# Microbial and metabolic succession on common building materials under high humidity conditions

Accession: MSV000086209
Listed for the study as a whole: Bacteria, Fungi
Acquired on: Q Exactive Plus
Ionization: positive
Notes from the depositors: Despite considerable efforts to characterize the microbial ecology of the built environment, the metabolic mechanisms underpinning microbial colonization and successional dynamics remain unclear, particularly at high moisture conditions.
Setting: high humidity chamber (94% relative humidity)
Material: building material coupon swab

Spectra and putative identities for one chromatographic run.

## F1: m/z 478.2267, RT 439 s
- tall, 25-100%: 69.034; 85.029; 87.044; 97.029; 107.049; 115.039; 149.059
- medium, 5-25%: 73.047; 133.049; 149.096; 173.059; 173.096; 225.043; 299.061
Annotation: Diagnostic: 107.049 hydroxybenzyl. [M+NH4]+ of C21H32O11; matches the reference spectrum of CC(CCc1ccc(O)cc1)OC1OC(COC2OCC(O)(CO)C2O)C(O)C(O)C1O. Stereochemistry is not determined.

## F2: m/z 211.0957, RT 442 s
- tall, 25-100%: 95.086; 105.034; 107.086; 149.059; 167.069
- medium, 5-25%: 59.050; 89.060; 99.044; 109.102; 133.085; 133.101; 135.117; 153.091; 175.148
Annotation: Assigned ions: 167.069 C9H11O3+, 149.059 C9H9O2+, 109.102 C8H13+, 107.086 C8H11+, 105.034 C7H5O+, 95.086 C7H11+. Composition C11H15O4+; not identified further.

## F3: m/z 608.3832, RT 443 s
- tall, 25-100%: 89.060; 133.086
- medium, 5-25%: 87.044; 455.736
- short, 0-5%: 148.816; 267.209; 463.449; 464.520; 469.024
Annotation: Peaks explained: 267.209 C20H27+, 133.086 C6H13O3+, 89.060 C4H9O2+, 87.044 C4H7O2+. HO-PEG13-OH, OCCOCCOCCOCCOCCOCCOCCOCCOCCOCCOCCOCCOCCO; C26H54O14, [M+NH4]+. No standard was run.
Possible structures for C26H54O14 [M+NH4]+ (probability): HO-PEG13-OH, OCCOCCOCCOCCOCCOCCOCCOCCOCCOCCOCCOCCOCCO (0.94); something else (0.06)

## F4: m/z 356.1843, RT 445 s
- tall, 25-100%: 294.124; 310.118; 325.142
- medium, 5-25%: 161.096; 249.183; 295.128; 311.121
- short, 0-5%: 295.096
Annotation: Putatively Glaucine (C21H25NO4, [M+H]+): COc1cc2c(cc1OC)-c1c(OC)c(OC)cc3c1C(C2)N(C)CC3

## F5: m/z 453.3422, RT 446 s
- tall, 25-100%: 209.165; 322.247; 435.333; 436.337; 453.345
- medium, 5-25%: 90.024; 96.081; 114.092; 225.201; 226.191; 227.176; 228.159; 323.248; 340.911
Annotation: Fragment formulas: 435.333 C24H43N4O3+, 228.159 C12H22NO3+, 209.165 C12H21N2O+, 114.092 C6H12NO+. Composition C24H45N4O4+; not identified further.

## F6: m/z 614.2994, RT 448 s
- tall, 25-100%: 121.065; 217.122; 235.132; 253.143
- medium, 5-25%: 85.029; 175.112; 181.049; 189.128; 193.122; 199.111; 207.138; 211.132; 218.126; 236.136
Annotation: Fragment formulas: 235.132 C14H19O3+, 217.122 C14H17O2+. C26H48NO15+; most likely C26H44O15 as [M+NH4]+. No structure assigned.

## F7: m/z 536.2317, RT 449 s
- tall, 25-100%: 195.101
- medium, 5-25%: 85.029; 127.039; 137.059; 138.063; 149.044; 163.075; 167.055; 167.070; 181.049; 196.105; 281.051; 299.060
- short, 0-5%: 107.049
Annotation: C23H38NO13+; most likely C23H34O13 as [M+NH4]+. No structure assigned.

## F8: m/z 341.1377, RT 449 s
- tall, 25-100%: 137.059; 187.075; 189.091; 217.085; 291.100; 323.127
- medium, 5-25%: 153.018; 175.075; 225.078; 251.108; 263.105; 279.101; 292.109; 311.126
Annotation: Peaks explained: 323.127 C20H19O4+, 291.100 C19H15O3+, 217.085 C13H13O3+, 189.091 C12H13O2+, 187.075 C12H11O2+, 137.059 C8H9O2+. Composition C20H21O5+; not identified further.

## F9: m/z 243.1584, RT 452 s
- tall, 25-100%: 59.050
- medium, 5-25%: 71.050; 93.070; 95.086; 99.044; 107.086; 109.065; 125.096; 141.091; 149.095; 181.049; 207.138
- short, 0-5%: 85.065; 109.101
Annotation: Assigned ions: 207.138 C13H19O2+, 141.091 C8H13O2+, 107.086 C8H11+, 99.044 C5H7O2+, 71.050 C4H7O+, 59.050 C3H7O+. Composition C13H23O4+; not identified further.

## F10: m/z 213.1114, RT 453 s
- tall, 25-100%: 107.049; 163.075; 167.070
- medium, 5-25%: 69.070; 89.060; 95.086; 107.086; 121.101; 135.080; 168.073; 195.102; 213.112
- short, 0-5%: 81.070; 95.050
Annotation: Fragments: 195.102 C11H15O3+, 167.070 C9H11O3+, 163.075 C10H11O2+, 135.080 C9H11O+, 121.101 C9H13+, 107.049 C7H7O+. Composition C11H17O4+; not identified further. Class: Phenols.

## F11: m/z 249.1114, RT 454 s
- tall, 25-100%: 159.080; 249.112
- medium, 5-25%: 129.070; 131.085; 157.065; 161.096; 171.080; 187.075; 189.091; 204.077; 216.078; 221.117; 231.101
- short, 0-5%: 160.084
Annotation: Fragment formulas: 189.091 C12H13O2+, 187.075 C12H11O2+, 159.080 C11H11O+. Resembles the [M+H-H2O]+ spectrum of 1-[3-hydroxy-2-(2-hydroxypropan-2-yl)-2,3-dihydro-1-benzofuran-5-yl]ethanone (CC(=O)c1ccc2c(c1)C(O)C(C(C)(C)O)O2, m/z 219.1016); the precursor differs by +CH2O. That gives C14H17O4+. The link is tentative.

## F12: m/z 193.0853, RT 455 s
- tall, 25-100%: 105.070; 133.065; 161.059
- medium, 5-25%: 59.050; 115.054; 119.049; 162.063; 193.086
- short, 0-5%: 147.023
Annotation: Assigned ions: 161.059 C10H9O2+, 133.065 C9H9O+, 105.070 C8H9+, 59.050 C3H7O+. Composition C11H13O3+; not identified further. Class: Phenols.

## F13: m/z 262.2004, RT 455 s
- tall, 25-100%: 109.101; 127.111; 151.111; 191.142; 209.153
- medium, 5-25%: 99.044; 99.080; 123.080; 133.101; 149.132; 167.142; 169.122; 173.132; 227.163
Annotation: Assigned ions: 227.163 C13H23O3+, 209.153 C13H21O2+, 191.142 C13H19O+, 151.111 C10H15O+, 127.111 C8H15O+, 109.101 C8H13+. C13H28NO4+; most likely C13H24O4 as [M+NH4]+. No structure assigned.
Possible structures for C13H24O4 [M+NH4]+ (probability): CC(=O)CCC(O)C1(C)CCC(C(C)(C)O)O1 (0.11); something else (0.89)

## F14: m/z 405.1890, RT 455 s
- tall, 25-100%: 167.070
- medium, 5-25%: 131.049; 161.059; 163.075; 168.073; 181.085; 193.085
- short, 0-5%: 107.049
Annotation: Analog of Hexahydrocurcumin (COc1cc(CCC(=O)CC(O)CCc2ccc(O)c(OC)c2)ccc1O); mass difference +30.0106, +CH2O. Likely C22H28O7, observed as [M+H]+. The formula is firmer than the structure.

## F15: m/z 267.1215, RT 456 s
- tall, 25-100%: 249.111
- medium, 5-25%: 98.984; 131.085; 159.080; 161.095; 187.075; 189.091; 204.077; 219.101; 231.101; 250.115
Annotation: Fragments: 249.111 C14H17O4+, 187.075 C12H11O2+, 159.080 C11H11O+. C14H19O5+; most likely C14H18O5 as [M+H]+. No structure assigned.

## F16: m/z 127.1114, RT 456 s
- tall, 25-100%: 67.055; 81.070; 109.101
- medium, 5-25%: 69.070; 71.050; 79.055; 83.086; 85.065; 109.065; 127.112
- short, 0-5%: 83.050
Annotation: Fragments: 109.101 C8H13+, 85.065 C5H9O+, 81.070 C6H9+, 79.055 C6H7+, 69.070 C5H9+, 67.055 C5H7+. Composition C8H15O+; not identified further.

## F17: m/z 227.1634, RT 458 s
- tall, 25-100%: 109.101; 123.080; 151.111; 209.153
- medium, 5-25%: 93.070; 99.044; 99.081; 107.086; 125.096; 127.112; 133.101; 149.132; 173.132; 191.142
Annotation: Assigned ions: 209.153 C13H21O2+, 151.111 C10H15O+, 123.080 C8H11O+, 109.101 C8H13+. Composition C13H23O3+; not identified further. May be an in-source fragment of F13.

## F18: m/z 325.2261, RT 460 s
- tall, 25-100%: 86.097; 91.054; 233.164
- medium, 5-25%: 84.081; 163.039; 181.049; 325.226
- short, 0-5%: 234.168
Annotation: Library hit: Denatonium; C21H29N2O; [M]+; CC[N+](CC)(CC(=O)Nc1c(C)cccc1C)Cc1ccccc1.

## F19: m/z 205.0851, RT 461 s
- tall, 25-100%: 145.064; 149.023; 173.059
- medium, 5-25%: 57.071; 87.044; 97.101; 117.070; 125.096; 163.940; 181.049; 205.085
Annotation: Peaks explained: 173.059 C11H9O2+, 149.023 C8H5O3+, 145.064 C10H9O+, 87.044 C4H7O2+. Composition C12H13O3+; not identified further.

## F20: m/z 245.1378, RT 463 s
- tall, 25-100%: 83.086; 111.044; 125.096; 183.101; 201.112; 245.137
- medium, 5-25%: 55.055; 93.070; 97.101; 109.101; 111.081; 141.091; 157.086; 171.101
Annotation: Assigned ions: 201.112 C10H17O4+, 183.101 C10H15O3+, 125.096 C8H13O+. Tentative composition C12H21O5+.

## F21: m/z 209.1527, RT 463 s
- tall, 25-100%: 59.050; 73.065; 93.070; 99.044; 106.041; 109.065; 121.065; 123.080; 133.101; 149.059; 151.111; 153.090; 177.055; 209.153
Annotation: Fragment formulas: 151.111 C10H15O+, 123.080 C8H11O+. Composition C13H21O2+; not identified further.

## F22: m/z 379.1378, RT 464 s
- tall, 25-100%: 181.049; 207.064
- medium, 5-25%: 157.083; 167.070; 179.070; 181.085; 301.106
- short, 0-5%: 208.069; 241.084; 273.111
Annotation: Main product ions: 207.064 C11H11O4+, 181.049 C9H9O4+, 167.070 C9H11O3+. C19H23O8+; most likely C19H22O8 as [M+H]+. No structure assigned.
Possible structures for C19H22O8 [M+H]+ (probability): COc1cc(C(=O)C(CO)c2cc(OC)c(O)c(OC)c2)cc(OC)c1O (0.18); COc1cc(C(=O)C(CO)Oc2c(OC)cccc2OC)cc(OC)c1O (0.07); something else (0.75)

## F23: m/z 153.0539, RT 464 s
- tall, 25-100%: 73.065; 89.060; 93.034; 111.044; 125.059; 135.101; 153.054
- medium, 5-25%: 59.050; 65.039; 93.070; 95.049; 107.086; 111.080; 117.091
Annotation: Fragment formulas: 125.059 C7H9O2+, 111.044 C6H7O2+, 93.034 C6H5O+. Composition C8H9O3+; not identified further.

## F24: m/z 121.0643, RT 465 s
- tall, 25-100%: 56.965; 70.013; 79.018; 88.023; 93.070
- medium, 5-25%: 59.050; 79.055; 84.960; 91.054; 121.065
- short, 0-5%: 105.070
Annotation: Composition C8H9O+; not identified further.

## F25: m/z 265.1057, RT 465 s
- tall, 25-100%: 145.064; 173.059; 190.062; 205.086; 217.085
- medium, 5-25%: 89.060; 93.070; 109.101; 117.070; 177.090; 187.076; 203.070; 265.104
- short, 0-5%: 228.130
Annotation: Fragments: 217.085 C13H13O3+, 205.086 C12H13O3+, 173.059 C11H9O2+, 145.064 C10H9O+. Composition C14H17O5+; not identified further.

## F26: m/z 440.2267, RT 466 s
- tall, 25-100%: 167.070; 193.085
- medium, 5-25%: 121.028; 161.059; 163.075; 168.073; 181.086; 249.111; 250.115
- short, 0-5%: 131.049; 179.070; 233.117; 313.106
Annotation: C22H34NO8+; most likely C22H30O8 as [M+NH4]+. No structure assigned.
Possible structures for C22H30O8 [M+NH4]+ (probability): 5,5'-Dimethoxysecoisolariciresinol, COc1cc(CC(CO)C(CO)Cc2cc(OC)c(O)c(OC)c2)cc(OC)c1O (0.34); COc1cc(CC(O)C(O)CC(O)CCc2cc(OC)c(O)c(OC)c2)ccc1O (0.05); something else (0.61)

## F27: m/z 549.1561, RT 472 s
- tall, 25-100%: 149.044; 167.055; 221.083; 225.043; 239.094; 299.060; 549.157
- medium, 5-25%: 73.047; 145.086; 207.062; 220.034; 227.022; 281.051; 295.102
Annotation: Unassigned.

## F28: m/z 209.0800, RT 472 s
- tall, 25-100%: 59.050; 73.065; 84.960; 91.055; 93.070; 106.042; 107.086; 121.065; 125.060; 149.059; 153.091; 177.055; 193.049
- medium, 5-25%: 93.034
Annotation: Assigned ions: 149.059 C9H9O2+, 121.065 C8H9O+, 59.050 C3H7O+. Composition C11H13O4+; not identified further.
Possible structures for C11H14O5 [M+H-H2O]+ (probability): Genipin, COC(=O)C1=COC(O)C2C(CO)=CCC12 (0.17); something else (0.83)

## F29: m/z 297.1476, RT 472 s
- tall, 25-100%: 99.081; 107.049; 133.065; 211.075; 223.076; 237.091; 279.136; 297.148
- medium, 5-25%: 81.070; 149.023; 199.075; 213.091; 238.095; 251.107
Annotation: Fragments: 279.136 C19H19O2+, 237.091 C16H13O2+, 133.065 C9H9O+. Composition C19H21O3+; not identified further.

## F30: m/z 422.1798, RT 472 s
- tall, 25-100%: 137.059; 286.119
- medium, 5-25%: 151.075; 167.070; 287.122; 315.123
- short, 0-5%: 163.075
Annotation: C21H28NO8+; most likely C21H24O8 as [M+NH4]+. No structure assigned.

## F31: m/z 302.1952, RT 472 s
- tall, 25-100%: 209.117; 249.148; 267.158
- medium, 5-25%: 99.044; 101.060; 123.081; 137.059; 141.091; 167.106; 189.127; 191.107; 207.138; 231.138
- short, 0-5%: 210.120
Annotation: Fragments: 249.148 C15H21O3+, 209.117 C12H17O3+. C15H28NO5+; most likely C15H24O5 as [M+NH4]+. No structure assigned.

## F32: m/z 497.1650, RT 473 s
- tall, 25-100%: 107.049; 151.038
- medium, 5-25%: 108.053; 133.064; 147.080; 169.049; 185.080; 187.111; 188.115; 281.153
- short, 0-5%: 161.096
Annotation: Main product ions: 187.111 C13H15O+, 151.038 C8H7O3+, 133.064 C9H9O+, 107.049 C7H7O+. C23H29O12+; most likely C23H28O12 as [M+H]+. No structure assigned.
Possible structures for C23H28O12 [M+H]+ (probability): COc1cc(C(=O)OCC2OC(Oc3cc(OC)c(OC)c(OC)c3)C(O)C(O)C2O)ccc1O (0.13); something else (0.87)

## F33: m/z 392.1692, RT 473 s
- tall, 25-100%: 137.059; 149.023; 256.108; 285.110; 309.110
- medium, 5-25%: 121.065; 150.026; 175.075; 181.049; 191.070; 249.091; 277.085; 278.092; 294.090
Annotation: Peaks explained: 285.110 C17H17O4+, 149.023 C8H5O3+, 137.059 C8H9O2+. C20H26NO7+; most likely C20H22O7 as [M+NH4]+. No structure assigned.
